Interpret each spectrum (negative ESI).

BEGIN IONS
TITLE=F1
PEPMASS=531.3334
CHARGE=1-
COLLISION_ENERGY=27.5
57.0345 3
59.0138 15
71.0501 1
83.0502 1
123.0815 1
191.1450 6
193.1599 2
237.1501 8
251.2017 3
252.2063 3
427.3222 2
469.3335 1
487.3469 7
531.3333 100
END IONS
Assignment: C31H47O7-; most likely C31H48O7 as [M-H]-. No structure assigned.
Candidates for C31H48O7 [M-H]-, with the chance of each: CC(=O)OC1CC2(C)C(CC(O)C3C4(C)CCC(O)(O)C(C)C4CCC32C)C1=C(CCC=C(C)C)C(=O)O 29% | Simplifusidic acid G, CC(=O)OC1CC2(C)C(CC(O)C3C4(C)CCC(O)C(C)C4CCC32C)C1=C(CCC=C(C)CO)C(=O)O 7% | CC(=O)OC1CC2(C)C(CC(O)C3C4(C)CCC(O)C(C)C4CC(O)C32C)C1=C(CCC=C(C)C)C(=O)O (in silico) 5% | not listed 59%
Peaks: 531.3333 precursor | 469.3335 C30H45O4- (CH2O3 lost) | 427.3222 C28H43O3- | 251.2017 C16H27O2- | 237.1501 C14H21O3- | 193.1599 C13H21O- | 191.1450 C13H19O- | 123.0815 C8H11O- | 83.0502 C5H7O- | 71.0501 C4H7O- | 59.0138 C2H3O2- | 57.0345 C3H5O-

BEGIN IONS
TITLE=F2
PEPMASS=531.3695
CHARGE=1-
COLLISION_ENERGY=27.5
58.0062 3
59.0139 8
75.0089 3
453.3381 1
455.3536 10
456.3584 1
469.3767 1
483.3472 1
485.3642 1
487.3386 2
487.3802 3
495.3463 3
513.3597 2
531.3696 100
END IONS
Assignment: Composition C32H51O6-; not identified further.
Peaks: 531.3696 precursor | 513.3597 C32H49O5- (H2O lost) | 487.3802 C31H51O4- (CO2 lost) | 485.3642 C31H49O4- (CH2O2 lost) | 455.3536 C30H47O3- (C2H4O3 lost) | 453.3381 C30H45O3- (C2H6O3 lost) | 75.0089 C2H3O3- | 59.0139 C2H3O2-

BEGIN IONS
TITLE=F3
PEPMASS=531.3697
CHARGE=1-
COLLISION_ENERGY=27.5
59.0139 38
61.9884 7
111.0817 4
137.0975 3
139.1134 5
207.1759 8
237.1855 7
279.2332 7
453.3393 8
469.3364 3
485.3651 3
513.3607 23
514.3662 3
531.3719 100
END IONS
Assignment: Composition C32H51O6-; not identified further.
Peaks: 531.3719 precursor | 513.3607 C32H49O5- (H2O lost) | 485.3651 C31H49O4- (CH2O2 lost) | 453.3393 C30H45O3- (C2H6O3 lost) | 279.2332 C18H31O2- | 207.1759 C14H23O- | 139.1134 C9H15O- | 137.0975 C9H13O- | 111.0817 C7H11O- | 59.0139 C2H3O2-

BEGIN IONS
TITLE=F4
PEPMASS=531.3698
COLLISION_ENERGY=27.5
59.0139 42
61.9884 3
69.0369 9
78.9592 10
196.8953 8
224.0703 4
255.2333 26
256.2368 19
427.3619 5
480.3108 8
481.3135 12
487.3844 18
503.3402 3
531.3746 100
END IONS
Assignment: Unknown.

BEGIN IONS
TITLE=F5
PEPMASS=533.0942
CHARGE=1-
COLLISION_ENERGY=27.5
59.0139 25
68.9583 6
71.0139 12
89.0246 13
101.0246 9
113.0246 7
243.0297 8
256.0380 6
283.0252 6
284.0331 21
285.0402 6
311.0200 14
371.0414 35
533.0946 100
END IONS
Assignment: C24H21O14-; most likely C24H22O14 as [M-H]-. No structure assigned.
Peaks: 533.0946 precursor | 371.0414 C18H11O9- | 284.0331 C15H8O6-• | 256.0380 C14H8O5-• | 243.0297 C13H7O5- | 113.0246 C5H5O3- | 101.0246 C4H5O3- | 89.0246 C3H5O3- | 71.0139 C3H3O2- | 59.0139 C2H3O2-

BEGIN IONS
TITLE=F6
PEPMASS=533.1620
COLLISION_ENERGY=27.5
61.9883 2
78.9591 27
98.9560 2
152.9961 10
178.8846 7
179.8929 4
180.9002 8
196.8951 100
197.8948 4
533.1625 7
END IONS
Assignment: Unknown.

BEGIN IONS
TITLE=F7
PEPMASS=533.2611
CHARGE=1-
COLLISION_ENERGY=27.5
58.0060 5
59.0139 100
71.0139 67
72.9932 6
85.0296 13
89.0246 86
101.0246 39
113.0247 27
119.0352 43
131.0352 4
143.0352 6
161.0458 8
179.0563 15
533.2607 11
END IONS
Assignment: C25H41O12-; most likely C25H42O12 as [M-H]-. No structure assigned.
Peaks: 533.2607 precursor | 179.0563 C6H11O6- | 161.0458 C6H9O5- | 143.0352 C6H7O4- | 131.0352 C5H7O4- | 119.0352 C4H7O4- | 113.0247 C5H5O3- | 101.0246 C4H5O3- | 89.0246 C3H5O3- | 85.0296 C4H5O2- | 72.9932 C2HO3- | 71.0139 C3H3O2- | 59.0139 C2H3O2-

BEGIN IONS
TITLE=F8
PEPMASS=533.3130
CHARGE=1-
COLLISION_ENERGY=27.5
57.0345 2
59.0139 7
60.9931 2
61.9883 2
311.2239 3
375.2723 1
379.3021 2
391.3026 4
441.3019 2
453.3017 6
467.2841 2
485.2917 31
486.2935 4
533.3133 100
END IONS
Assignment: C30H45O8-; most likely C30H46O8 as [M-H]-. No structure assigned.
Candidates for C30H46O8 [M-H]-, with the chance of each: CC1(CO)CC(O)C2(C(=O)O)CCC34CC3(C=CC3C5(C)C(O)C(O)C(O)C(C)(CO)C5CCC34C)C2C1 23% | CC1CCC2(C(=O)O)CCC3(C)C(=CCC4C5(C)CC(O)C(O)C(CO)(C(=O)O)C5CCC43C)C2C1(C)O 5% | CC1(CO)CC(O)C2(C(=O)O)CCC34CC3(C=CC3C5(C)CC(O)C(O)C(CO)(CO)C5CCC34C)C2C1 3% | not listed 69%
Peaks: 533.3133 precursor | 485.2917 C29H41O6- (CH4O2 lost) | 453.3017 C29H41O4- (CH4O4 lost) | 441.3019 C28H41O4- (C2H4O4 lost) | 391.3026 C28H39O- | 379.3021 C27H39O- | 311.2239 C18H31O4- | 60.9931 CHO3- | 59.0139 C2H3O2- | 57.0345 C3H5O-

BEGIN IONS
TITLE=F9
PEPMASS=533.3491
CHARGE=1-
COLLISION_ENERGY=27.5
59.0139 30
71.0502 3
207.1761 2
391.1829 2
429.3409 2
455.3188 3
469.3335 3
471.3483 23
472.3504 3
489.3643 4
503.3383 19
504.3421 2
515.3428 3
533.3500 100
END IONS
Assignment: Composition C31H49O7-; not identified further.
Peaks: 533.3500 precursor | 503.3383 C30H47O6- (CH2O lost) | 471.3483 C30H47O4- (CH2O3 lost) | 469.3335 C30H45O4- (CH2O2 + H2O lost) | 455.3188 C29H43O4- (C2H6O3 lost) | 207.1761 C14H23O- | 71.0502 C4H7O- | 59.0139 C2H3O2-

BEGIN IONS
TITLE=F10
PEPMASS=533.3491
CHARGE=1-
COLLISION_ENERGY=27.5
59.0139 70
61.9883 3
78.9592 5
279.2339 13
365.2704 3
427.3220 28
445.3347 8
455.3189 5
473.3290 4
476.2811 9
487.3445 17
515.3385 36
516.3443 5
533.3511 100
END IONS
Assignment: Composition C31H49O7-; not identified further.
Peaks: 533.3511 precursor | 515.3385 C31H47O6- (H2O lost) | 487.3445 C30H47O5- (CH2O2 lost) | 473.3290 C29H45O5- (C2H4O2 lost) | 455.3189 C29H43O4- (C2H6O3 lost) | 445.3347 C28H45O4- (C3H4O3 lost) | 427.3220 C28H43O3- | 365.2704 C22H37O4- | 279.2339 C18H31O2- | 59.0139 C2H3O2-

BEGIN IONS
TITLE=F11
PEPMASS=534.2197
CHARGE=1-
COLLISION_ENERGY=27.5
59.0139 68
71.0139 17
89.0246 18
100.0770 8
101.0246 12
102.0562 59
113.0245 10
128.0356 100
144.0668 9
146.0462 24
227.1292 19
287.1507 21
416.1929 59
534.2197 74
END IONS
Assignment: Best ion formula, uncertain: C23H36NO13-.
Peaks: 534.2197 precursor | 416.1929 C19H30NO9- | 287.1507 C14H23O6- | 227.1292 C12H19O4- | 146.0462 C5H8NO4- | 144.0668 C6H10NO3- | 128.0356 C5H6NO3- | 113.0245 C5H5O3- | 102.0562 C4H8NO2- | 101.0246 C4H5O3- | 100.0770 C5H10NO- | 89.0246 C3H5O3- | 71.0139 C3H3O2- | 59.0139 C2H3O2-

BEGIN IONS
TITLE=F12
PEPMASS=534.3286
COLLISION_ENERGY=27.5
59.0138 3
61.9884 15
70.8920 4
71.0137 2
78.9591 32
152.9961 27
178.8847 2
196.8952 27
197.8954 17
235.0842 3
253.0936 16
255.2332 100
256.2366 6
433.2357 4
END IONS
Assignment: No annotation.

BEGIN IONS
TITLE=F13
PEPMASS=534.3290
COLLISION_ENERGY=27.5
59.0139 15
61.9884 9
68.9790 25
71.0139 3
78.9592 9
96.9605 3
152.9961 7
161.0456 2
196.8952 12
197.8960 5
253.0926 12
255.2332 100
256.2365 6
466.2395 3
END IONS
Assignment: Not annotated.

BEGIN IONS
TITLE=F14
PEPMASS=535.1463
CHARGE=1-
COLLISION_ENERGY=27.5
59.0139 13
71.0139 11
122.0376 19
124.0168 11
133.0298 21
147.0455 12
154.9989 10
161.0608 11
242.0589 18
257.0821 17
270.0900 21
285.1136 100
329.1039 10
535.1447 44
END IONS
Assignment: C25H27O13-; most likely C25H28O13 as [M-H]-. No structure assigned.
Peaks: 535.1447 precursor | 329.1039 C18H17O6- | 285.1136 C17H17O4- | 270.0900 C16H14O4-• | 257.0821 C15H13O4- | 242.0589 C14H10O4-• | 161.0608 C10H9O2- | 147.0455 C9H7O2- | 133.0298 C8H5O2- | 124.0168 C6H4O3-• | 122.0376 C7H6O2-• | 71.0139 C3H3O2- | 59.0139 C2H3O2-

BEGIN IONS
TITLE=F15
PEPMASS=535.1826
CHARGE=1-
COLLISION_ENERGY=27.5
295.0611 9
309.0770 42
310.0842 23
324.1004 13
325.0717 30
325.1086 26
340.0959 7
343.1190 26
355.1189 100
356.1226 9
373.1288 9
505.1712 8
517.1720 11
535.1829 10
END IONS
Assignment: C26H31O12-; most likely C26H32O12 as [M-H]-. No structure assigned.
Candidates for C26H32O12 [M-H]-, with the chance of each: COc1cc(C(=O)C(CO)c2cc(C=CCO)cc(OC)c2OC2OC(CO)C(O)C(O)C2O)ccc1O 11% | not listed 89%
Peaks: 535.1829 precursor | 517.1720 C26H29O11- (H2O lost) | 505.1712 C25H29O11- (CH2O lost) | 355.1189 C20H19O6- | 343.1190 C19H19O6- | 325.1086 C19H17O5- | 325.0717 C18H13O6- | 324.1004 C19H16O5-• | 309.0770 C18H13O5- | 295.0611 C17H11O5-

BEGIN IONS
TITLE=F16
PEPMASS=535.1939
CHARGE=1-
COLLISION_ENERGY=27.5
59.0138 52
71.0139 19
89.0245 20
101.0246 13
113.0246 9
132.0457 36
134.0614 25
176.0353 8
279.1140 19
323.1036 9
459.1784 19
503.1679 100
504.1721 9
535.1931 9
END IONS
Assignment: C25H31N2O11-; most likely C25H32N2O11 as [M-H]-. No structure assigned.
Peaks: 535.1931 precursor | 503.1679 C24H27N2O10- (CH4O lost) | 459.1784 C23H27N2O8- (C2H4O3 lost) | 323.1036 C18H15N2O4- | 279.1140 C17H15N2O2- | 176.0353 C9H6NO3- | 134.0614 C8H8NO- | 132.0457 C8H6NO- | 113.0246 C5H5O3- | 101.0246 C4H5O3- | 89.0245 C3H5O3- | 71.0139 C3H3O2- | 59.0138 C2H3O2-

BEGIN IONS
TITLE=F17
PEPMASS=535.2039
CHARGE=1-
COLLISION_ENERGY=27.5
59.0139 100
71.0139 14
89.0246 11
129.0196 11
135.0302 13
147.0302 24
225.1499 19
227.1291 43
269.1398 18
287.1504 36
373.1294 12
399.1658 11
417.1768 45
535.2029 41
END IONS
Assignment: Best ion formula, uncertain: C23H35O14-.
Peaks: 535.2029 precursor | 417.1768 C19H29O10- | 399.1658 C19H27O9- | 373.1294 C20H21O7- | 287.1504 C14H23O6- | 269.1398 C14H21O5- | 227.1291 C12H19O4- | 225.1499 C13H21O3- | 147.0302 C5H7O5- | 135.0302 C4H7O5- | 129.0196 C5H5O4- | 89.0246 C3H5O3- | 71.0139 C3H3O2- | 59.0139 C2H3O2-

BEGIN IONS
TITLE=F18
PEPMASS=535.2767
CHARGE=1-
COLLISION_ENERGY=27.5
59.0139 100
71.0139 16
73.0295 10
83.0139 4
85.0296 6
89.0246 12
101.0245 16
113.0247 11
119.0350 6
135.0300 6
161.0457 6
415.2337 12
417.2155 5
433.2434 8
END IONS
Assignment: C25H43O12-; most likely C25H44O12 as [M-H]-. No structure assigned.
Peaks: 415.2337 C21H35O8- | 161.0457 C6H9O5- | 135.0300 C4H7O5- | 119.0350 C4H7O4- | 113.0247 C5H5O3- | 101.0245 C4H5O3- | 89.0246 C3H5O3- | 85.0296 C4H5O2- | 83.0139 C4H3O2- | 73.0295 C3H5O2- | 71.0139 C3H3O2- | 59.0139 C2H3O2-

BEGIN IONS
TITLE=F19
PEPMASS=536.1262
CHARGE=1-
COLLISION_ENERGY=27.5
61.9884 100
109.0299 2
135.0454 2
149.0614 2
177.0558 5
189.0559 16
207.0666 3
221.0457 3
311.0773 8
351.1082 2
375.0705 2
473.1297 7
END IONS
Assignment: Formula only (level 4): ion C20H26NO16-; adduct uncertain.
Peaks: 311.0773 C14H15O8- | 189.0559 C11H9O3- | 177.0558 C10H9O3-

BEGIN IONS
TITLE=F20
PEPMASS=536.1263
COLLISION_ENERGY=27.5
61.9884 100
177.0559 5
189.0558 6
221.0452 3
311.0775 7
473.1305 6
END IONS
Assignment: Not annotated.

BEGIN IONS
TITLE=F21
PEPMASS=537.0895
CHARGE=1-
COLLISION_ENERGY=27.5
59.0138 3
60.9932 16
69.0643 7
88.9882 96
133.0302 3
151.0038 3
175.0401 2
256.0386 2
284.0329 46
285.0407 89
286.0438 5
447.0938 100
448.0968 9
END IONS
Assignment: Best ion formula, uncertain: C23H21O15-.
Peaks: 447.0938 C21H19O11- (C2H2O4 lost) | 285.0407 C15H9O6- | 284.0329 C15H8O6-• | 88.9882 C2HO4- | 60.9932 CHO3-

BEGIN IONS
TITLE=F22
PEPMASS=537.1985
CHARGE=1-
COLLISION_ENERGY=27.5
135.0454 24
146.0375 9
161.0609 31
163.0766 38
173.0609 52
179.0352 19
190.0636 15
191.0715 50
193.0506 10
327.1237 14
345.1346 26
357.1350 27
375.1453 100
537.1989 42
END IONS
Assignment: C26H33O12-; most likely C26H34O12 as [M-H]-. No structure assigned.
Peaks: 537.1989 precursor | 375.1453 C20H23O7- | 357.1350 C20H21O6- | 345.1346 C19H21O6- | 327.1237 C19H19O5- | 193.0506 C10H9O4- | 191.0715 C11H11O3- | 190.0636 C11H10O3-• | 179.0352 C9H7O4- | 173.0609 C11H9O2- | 163.0766 C10H11O2- | 161.0609 C10H9O2- | 135.0454 C8H7O2-

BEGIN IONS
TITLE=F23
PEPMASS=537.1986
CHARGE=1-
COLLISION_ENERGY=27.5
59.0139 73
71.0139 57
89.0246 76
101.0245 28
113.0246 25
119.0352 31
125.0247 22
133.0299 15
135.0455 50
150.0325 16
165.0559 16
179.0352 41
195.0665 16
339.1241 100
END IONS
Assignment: C26H33O12-; most likely C26H34O12 as [M-H]-. No structure assigned.
Peaks: 339.1241 C20H19O5- | 195.0665 C10H11O4- | 179.0352 C9H7O4- | 165.0559 C9H9O3- | 150.0325 C8H6O3-• | 135.0455 C8H7O2- | 133.0299 C8H5O2- | 125.0247 C6H5O3- | 119.0352 C4H7O4- | 113.0246 C5H5O3- | 101.0245 C4H5O3- | 89.0246 C3H5O3- | 71.0139 C3H3O2- | 59.0139 C2H3O2-

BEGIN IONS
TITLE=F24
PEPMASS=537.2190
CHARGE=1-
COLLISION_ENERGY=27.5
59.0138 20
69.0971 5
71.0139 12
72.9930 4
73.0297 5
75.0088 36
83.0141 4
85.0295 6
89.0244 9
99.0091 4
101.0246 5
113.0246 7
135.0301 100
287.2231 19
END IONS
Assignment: Best ion formula, uncertain: C23H37O14-.
Peaks: 287.2231 C16H31O4- | 135.0301 C4H7O5- | 113.0246 C5H5O3- | 101.0246 C4H5O3- | 99.0091 C4H3O3- | 89.0244 C3H5O3- | 85.0295 C4H5O2- | 75.0088 C2H3O3- | 73.0297 C3H5O2- | 71.0139 C3H3O2- | 59.0138 C2H3O2-

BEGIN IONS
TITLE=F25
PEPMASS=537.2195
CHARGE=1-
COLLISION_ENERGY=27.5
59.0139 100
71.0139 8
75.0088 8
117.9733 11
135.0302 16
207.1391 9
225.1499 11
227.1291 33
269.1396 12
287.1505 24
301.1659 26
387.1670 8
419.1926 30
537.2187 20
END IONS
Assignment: Best ion formula, uncertain: C23H37O14-.
Peaks: 537.2187 precursor | 419.1926 C19H31O10- | 387.1670 C18H27O9- | 301.1659 C15H25O6- | 287.1505 C14H23O6- | 269.1396 C14H21O5- | 227.1291 C12H19O4- | 225.1499 C13H21O3- | 207.1391 C13H19O2- | 135.0302 C4H7O5- | 75.0088 C2H3O3- | 71.0139 C3H3O2- | 59.0139 C2H3O2-

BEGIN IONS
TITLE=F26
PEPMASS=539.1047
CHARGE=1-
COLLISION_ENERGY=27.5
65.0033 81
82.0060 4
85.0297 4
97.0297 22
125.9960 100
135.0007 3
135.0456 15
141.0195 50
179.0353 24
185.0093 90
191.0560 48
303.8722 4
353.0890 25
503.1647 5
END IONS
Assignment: Best ion formula, uncertain: C23H23O15-.
Peaks: 353.0890 C16H17O9- | 191.0560 C7H11O6- | 185.0093 C7H5O6- | 179.0353 C9H7O4- | 141.0195 C6H5O4- | 135.0456 C8H7O2- | 97.0297 C5H5O2- | 85.0297 C4H5O2- | 65.0033 C4HO-

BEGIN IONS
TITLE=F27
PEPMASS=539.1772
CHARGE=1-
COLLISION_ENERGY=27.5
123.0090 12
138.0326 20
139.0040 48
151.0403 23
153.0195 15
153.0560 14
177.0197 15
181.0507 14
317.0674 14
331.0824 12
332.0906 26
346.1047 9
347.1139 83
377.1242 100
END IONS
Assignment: C25H31O13-; most likely C25H32O13 as [M-H]-. No structure assigned.
Peaks: 377.1242 C19H21O8- | 347.1139 C18H19O7- | 332.0906 C17H16O7-• | 331.0824 C17H15O7- | 317.0674 C16H13O7- | 181.0507 C9H9O4- | 177.0197 C9H5O4- | 153.0560 C8H9O3- | 153.0195 C7H5O4- | 151.0403 C8H7O3- | 138.0326 C7H6O3-•

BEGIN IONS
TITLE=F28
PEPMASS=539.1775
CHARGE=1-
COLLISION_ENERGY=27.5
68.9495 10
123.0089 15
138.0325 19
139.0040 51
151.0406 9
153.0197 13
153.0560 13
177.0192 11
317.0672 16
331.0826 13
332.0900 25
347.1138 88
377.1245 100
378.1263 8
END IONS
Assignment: C25H31O13-; most likely C25H32O13 as [M-H]-. No structure assigned.
Peaks: 377.1245 C19H21O8- | 347.1138 C18H19O7- | 332.0900 C17H16O7-• | 331.0826 C17H15O7- | 317.0672 C16H13O7- | 177.0192 C9H5O4- | 153.0560 C8H9O3- | 153.0197 C7H5O4- | 151.0406 C8H7O3- | 138.0325 C7H6O3-•

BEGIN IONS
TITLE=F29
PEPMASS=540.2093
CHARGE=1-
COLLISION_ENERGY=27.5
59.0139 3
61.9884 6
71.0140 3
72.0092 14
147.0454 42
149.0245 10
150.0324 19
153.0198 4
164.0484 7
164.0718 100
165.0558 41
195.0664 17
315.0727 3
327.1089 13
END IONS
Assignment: Formula only (level 4): ion C25H34NO12-; adduct uncertain.
Peaks: 327.1089 C15H19O8- | 195.0664 C10H11O4- | 165.0558 C9H9O3- | 164.0718 C9H10NO2- | 150.0324 C8H6O3-• | 149.0245 C8H5O3- | 147.0454 C9H7O2- | 72.0092 C2H2NO2-

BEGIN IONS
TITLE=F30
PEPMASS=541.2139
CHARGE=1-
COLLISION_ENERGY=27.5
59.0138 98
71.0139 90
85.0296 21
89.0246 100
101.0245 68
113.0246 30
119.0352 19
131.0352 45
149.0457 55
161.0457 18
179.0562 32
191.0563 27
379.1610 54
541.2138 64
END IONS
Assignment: C22H37O15-; most likely C22H38O15 as [M-H]-. No structure assigned.
Peaks: 541.2138 precursor | 379.1610 C16H27O10- | 191.0563 C7H11O6- | 179.0562 C6H11O6- | 161.0457 C6H9O5- | 149.0457 C5H9O5- | 131.0352 C5H7O4- | 119.0352 C4H7O4- | 113.0246 C5H5O3- | 101.0245 C4H5O3- | 89.0246 C3H5O3- | 85.0296 C4H5O2- | 71.0139 C3H3O2- | 59.0138 C2H3O2-

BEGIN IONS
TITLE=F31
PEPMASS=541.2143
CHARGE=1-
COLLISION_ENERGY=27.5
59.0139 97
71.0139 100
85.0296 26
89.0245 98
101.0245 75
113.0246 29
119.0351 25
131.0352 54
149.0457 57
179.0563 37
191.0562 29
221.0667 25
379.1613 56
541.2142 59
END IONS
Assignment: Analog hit: a known compound | CC12CCC(C(OC3OC(COC4OCC(O)(CO)C4O)C(O)C(O)C3O)C1)C(C)(C)O2 | [M+HCOO]- | delta +31.9898 | +O2. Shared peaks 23, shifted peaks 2. Ion C22H37O15-, neutral C21H36O13. The link is tentative.
Peaks: 541.2142 precursor | 191.0562 C7H11O6- | 131.0352 C5H7O4- | 119.0351 C4H7O4- | 113.0246 C5H5O3- | 101.0245 C4H5O3- | 89.0245 C3H5O3- | 85.0296 C4H5O2- | 71.0139 C3H3O2- | 59.0139 C2H3O2-

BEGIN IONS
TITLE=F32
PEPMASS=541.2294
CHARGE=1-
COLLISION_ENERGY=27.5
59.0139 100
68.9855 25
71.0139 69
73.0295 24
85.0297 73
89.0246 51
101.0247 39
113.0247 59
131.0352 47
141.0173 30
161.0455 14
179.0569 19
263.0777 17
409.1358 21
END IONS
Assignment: Composition C26H37O12-; not identified further.
Peaks: 409.1358 C16H25O12- | 263.0777 C10H15O8- | 179.0569 C6H11O6- | 161.0455 C6H9O5- | 131.0352 C5H7O4- | 113.0247 C5H5O3- | 101.0247 C4H5O3- | 89.0246 C3H5O3- | 85.0297 C4H5O2- | 73.0295 C3H5O2- | 71.0139 C3H3O2- | 59.0139 C2H3O2-

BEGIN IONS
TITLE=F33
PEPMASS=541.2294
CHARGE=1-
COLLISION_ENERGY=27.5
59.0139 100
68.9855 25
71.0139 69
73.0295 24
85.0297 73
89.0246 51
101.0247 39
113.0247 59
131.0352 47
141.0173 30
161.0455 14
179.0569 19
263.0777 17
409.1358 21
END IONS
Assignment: Composition C26H37O12-; not identified further.
Peaks: 409.1358 C16H25O12- | 263.0777 C10H15O8- | 179.0569 C6H11O6- | 161.0455 C6H9O5- | 131.0352 C5H7O4- | 113.0247 C5H5O3- | 101.0247 C4H5O3- | 89.0246 C3H5O3- | 85.0297 C4H5O2- | 73.0295 C3H5O2- | 71.0139 C3H3O2- | 59.0139 C2H3O2-

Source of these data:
Source given for the study: Platycodon grandiflorus
MS platform: Q Exactive
Data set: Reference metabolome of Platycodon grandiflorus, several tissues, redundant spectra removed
